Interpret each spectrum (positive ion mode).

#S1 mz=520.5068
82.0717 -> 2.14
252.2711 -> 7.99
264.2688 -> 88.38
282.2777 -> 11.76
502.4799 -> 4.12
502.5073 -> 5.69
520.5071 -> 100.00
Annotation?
Level 3: Cer 18:1;O2/16:0 | C34H67NO3 | [M+H-H2O]+. Double-bond positions are not determined. Retention time: 5.6 min.
Fragment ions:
  520.5071: precursor
  282.2777: C18H36NO+
  264.2688: C18H34N+

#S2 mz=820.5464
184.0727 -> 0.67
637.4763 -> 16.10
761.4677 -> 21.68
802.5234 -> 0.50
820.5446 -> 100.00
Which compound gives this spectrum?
Likely formula C44H80NO9P ([M+Na]+, ion C44H80NNaO9P+). Retention time: 4.5 min.
Fragment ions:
  820.5446: precursor
  761.4677: C41H71NaO9P+ loss of C3H9N

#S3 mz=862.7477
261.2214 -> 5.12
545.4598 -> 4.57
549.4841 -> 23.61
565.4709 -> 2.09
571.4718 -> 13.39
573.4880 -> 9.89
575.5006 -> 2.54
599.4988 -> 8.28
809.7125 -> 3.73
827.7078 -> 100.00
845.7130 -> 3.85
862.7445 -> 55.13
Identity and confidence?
Likely formula C53H96O7 ([M+NH4]+, ion C53H100NO7+). Retention time: 9.0 min.
Fragment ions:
  862.7445: precursor
  827.7078: C53H95O6+ loss of H2O + NH3
  573.4880: C37H65O4+
  549.4841: C35H65O4+
  261.2214: C18H29O+

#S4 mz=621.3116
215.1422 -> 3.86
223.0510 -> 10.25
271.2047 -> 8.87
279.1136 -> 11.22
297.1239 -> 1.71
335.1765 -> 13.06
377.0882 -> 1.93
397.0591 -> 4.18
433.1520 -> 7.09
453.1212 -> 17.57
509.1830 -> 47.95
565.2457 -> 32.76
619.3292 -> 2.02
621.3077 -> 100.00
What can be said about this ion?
Likely formula C33H50O7P2 ([M+H]+, ion C33H51O7P2+). Retention time: 4.7 min.
Fragment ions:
  621.3077: precursor
  565.2457: C29H43O7P2+ loss of C4H8
  509.1830: C25H35O7P2+ loss of C8H16
  453.1212: C21H27O7P2+ loss of C12H24
  433.1520: C19H31O7P2+ loss of C14H20
  397.0591: C17H19O7P2+
  335.1765: C19H28O3P+
  279.1136: C15H20O3P+
  271.2047: C19H27O+
  223.0510: C11H12O3P+
  215.1422: C15H19O+
Ranked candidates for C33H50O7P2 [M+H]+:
  CC(C)(C)c1ccc(OP2OCC3(CO2)COP(=O)(Oc2ccc(C(C)(C)C)cc2C(C)(C)C)OC3)c(C(C)(C)C)c1 (0.30)
  CC(C)(C)c1ccc(OP2(=O)OCC3(CO2)COP(=O)(c2ccc(C(C)(C)C)cc2C(C)(C)C)OC3)c(C(C)(C)C)c1 (in silico) (0.04)
  other (0.66)

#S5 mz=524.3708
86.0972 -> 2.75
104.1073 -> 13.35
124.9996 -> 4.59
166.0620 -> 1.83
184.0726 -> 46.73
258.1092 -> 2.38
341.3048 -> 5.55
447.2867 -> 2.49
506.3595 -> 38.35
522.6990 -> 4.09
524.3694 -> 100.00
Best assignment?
Level 3: LPC 18:0 | C26H54NO7P | [M+H]+. Retention time: 2.4 min.
Fragment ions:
  524.3694: precursor
  506.3595: C26H53NO6P+ loss of H2O
  447.2867: C23H44O6P+ loss of C3H11NO
  341.3048: C21H41O3+ loss of C5H14NO4P
  258.1092: C8H21NO6P+
  184.0726: C5H15NO4P+
  124.9996: C2H6O4P+
  104.1073: C5H14NO+

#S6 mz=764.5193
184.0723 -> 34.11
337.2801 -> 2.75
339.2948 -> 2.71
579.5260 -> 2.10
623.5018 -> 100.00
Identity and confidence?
The ion is C43H75NO8P+. Retention time: 6.1 min.
Fragment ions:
  623.5018: C41H67O4+ loss of C2H8NO4P
  184.0723: C5H15NO4P+

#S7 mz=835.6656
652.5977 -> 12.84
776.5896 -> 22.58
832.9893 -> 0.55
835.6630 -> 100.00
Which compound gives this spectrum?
Lipid SM 42:2;O2 (C47H93N2O6P, [M+Na]+); chains and positions are not fixed. Retention time: 8.0 min.
Fragment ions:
  835.6630: precursor
  776.5896: C44H84NNaO6P+ loss of C3H9N

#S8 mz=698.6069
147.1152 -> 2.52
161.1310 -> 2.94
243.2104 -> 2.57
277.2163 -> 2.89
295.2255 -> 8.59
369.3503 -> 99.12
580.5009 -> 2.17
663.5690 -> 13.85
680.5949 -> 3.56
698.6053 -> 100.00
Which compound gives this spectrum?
Likely formula C45H76O4 ([M+NH4]+, ion C45H80NO4+). Retention time: 8.5 min.
Fragment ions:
  698.6053: precursor
  663.5690: C45H75O3+ loss of H2O + NH3
  369.3503: C27H45+
  295.2255: C18H31O3+

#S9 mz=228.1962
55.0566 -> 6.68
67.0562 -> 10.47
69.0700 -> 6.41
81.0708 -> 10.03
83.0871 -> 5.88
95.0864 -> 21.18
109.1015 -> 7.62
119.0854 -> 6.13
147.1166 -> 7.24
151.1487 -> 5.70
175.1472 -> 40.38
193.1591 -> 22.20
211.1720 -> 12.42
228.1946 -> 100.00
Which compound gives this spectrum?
The ion is C13H26NO2+. Retention time: 3.3 min.
Fragment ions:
  228.1946: precursor
  193.1591: C13H21O+ loss of H2O + NH3
  175.1472: C13H19+ loss of 2 H2O + NH3
  151.1487: C11H19+ loss of C2H7NO2
  147.1166: C11H15+ loss of C2H11NO2
  119.0854: C9H11+ loss of C4H15NO2
  109.1015: C8H13+ loss of C5H13NO2
  69.0700: C5H9+ loss of C8H17NO2

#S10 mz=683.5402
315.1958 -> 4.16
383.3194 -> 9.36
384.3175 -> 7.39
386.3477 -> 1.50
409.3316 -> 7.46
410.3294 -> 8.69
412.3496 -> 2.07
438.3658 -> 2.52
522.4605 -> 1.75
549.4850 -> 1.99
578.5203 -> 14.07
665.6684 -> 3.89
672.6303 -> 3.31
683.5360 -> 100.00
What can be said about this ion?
No annotation. Retention time: 8.9 min.

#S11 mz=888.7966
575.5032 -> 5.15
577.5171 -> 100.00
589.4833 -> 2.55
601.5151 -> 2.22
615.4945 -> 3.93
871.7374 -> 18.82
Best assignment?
Likely formula C56H102O6 ([M+NH4]+, ion C56H106NO6+). Retention time: 10.0 min.
Fragment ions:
  577.5171: C37H69O4+
  575.5032: C37H67O4+

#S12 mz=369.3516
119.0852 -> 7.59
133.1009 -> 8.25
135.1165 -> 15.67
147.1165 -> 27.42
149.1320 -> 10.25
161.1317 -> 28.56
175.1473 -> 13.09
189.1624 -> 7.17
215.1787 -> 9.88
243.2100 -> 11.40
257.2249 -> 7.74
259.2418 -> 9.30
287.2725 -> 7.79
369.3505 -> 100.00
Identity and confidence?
The ion is C27H45+. Retention time: 9.3 min.
Fragment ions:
  369.3505: precursor
  287.2725: C21H35+ loss of C6H10
  259.2418: C19H31+ loss of C8H14
  257.2249: C19H29+ loss of C8H16
  243.2100: C18H27+ loss of C9H18
  215.1787: C16H23+ loss of C11H22
  189.1624: C14H21+ loss of C13H24
  175.1473: C13H19+ loss of C14H26
  161.1317: C12H17+
  149.1320: C11H17+
  147.1165: C11H15+
  135.1165: C10H15+
  133.1009: C10H13+
  119.0852: C9H11+

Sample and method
Source: Homo sapiens
This injection: material: plasma
Data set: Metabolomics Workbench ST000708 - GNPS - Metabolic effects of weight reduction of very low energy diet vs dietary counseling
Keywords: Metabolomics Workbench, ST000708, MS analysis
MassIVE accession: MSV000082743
